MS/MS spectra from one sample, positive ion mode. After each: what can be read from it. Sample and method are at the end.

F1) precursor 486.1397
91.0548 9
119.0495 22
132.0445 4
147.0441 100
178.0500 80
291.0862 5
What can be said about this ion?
Ion formula C24H24NO10+; adduct and structure open. Confidence 0.99. CE 27.5.
Annotated peaks: 91.0548 = C7H7+; 119.0495 = C8H7O+; 132.0445 = C8H6NO+; 147.0441 = C9H7O2+; 178.0500 = C9H8NO3+; 291.0862 = C15H15O6+

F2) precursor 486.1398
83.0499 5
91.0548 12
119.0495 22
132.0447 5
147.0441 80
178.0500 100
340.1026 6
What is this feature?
Likely formula C24H23NO10 ([M+H]+, ion C24H24NO10+). Confidence 0.98. CE 27.5.
Annotated peaks: 83.0499 = C5H7O+; 91.0548 = C7H7+; 119.0495 = C8H7O+; 132.0447 = C8H6NO+; 147.0441 = C9H7O2+; 178.0500 = C9H8NO3+; 340.1026 = C15H18NO8+

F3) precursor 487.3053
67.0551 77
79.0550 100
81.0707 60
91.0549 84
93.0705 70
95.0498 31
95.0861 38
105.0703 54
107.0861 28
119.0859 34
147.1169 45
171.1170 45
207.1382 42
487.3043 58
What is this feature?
Ion formula C29H43O6+; adduct and structure open. Confidence 0.95. CE 27.5.
Annotated peaks: 67.0551 = C5H7+; 79.0550 = C6H7+; 81.0707 = C6H9+; 91.0549 = C7H7+; 93.0705 = C7H9+; 95.0498 = C6H7O+; 95.0861 = C7H11+; 105.0703 = C8H9+; 107.0861 = C8H11+; 119.0859 = C9H11+; 147.1169 = C11H15+; 171.1170 = C13H15+; 207.1382 = C13H19O2+; 487.3043 = precursor

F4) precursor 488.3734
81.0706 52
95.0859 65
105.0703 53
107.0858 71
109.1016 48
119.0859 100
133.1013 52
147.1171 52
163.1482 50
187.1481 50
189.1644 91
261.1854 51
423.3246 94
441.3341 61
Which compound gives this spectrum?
Likely formula C30H46O4 ([M+NH4]+, ion C30H50NO4+). Likely class: Prenol lipids. Confidence 0.93. CE 27.5.
Annotated peaks: 81.0706 = C6H9+; 95.0859 = C7H11+; 105.0703 = C8H9+; 107.0858 = C8H11+; 109.1016 = C8H13+; 119.0859 = C9H11+; 133.1013 = C10H13+; 147.1171 = C11H15+; 163.1482 = C12H19+; 187.1481 = C14H19+; 189.1644 = C14H21+; 261.1854 = C17H25O2+

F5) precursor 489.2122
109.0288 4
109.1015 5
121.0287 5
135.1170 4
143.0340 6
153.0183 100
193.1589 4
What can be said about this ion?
Ion formula C26H33O9+; adduct and structure open. Confidence 0.96. CE 27.5.
Annotated peaks: 109.0288 = C6H5O2+; 109.1015 = C8H13+; 121.0287 = C7H5O2+; 135.1170 = C10H15+; 143.0340 = C6H7O4+; 153.0183 = C7H5O4+; 193.1589 = C13H21O+

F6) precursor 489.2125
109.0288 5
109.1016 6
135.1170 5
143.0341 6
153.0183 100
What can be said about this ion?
Ion formula C26H33O9+; adduct and structure open. Confidence 0.96. CE 27.5.
Annotated peaks: 109.0288 = C6H5O2+; 109.1016 = C8H13+; 135.1170 = C10H15+; 143.0341 = C6H7O4+; 153.0183 = C7H5O4+

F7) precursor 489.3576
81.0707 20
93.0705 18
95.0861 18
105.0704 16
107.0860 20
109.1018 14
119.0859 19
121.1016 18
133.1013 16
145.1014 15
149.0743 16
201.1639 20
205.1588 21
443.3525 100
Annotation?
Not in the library, but it fragments like Ursolic acid (CC1CCC2(C(=O)O)CCC3(C)C(=CCC4C5(C)CCC(O)C(C)(C)C5CCC43C)C2C1C) offset by +31.9898 = +O2. That gives C30H48O5 ([M+H]+). Reads as two more oxygens. The scaffold is a hypothesis. CE 27.5.
Annotated peaks: 81.0707 = C6H9+; 93.0705 = C7H9+; 95.0861 = C7H11+; 105.0704 = C8H9+; 107.0860 = C8H11+; 109.1018 = C8H13+; 119.0859 = C9H11+; 121.1016 = C9H13+; 133.1013 = C10H13+; 145.1014 = C11H13+; 201.1639 = C15H21+; 443.3525 = C29H47O3+

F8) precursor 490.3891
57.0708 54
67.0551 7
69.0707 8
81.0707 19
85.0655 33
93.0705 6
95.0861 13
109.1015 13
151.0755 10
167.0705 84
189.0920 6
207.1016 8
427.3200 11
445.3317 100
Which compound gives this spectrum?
Likely formula C30H48O4 ([M+NH4]+, ion C30H52NO4+). Confidence 0.91. CE 27.5.
Annotated peaks: 57.0708 = C4H9+; 67.0551 = C5H7+; 69.0707 = C5H9+; 81.0707 = C6H9+; 85.0655 = C5H9O+; 93.0705 = C7H9+; 95.0861 = C7H11+; 109.1015 = C8H13+; 151.0755 = C9H11O2+; 167.0705 = C9H11O3+; 189.0920 = C12H13O2+; 207.1016 = C12H15O3+; 445.3317 = C28H45O4+

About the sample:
Species named by the depositors: Syzygium hancei
Instrument: Q Exactive
Project: Reference metabolome of Syzygium hancei, several tissues, redundant spectra removed
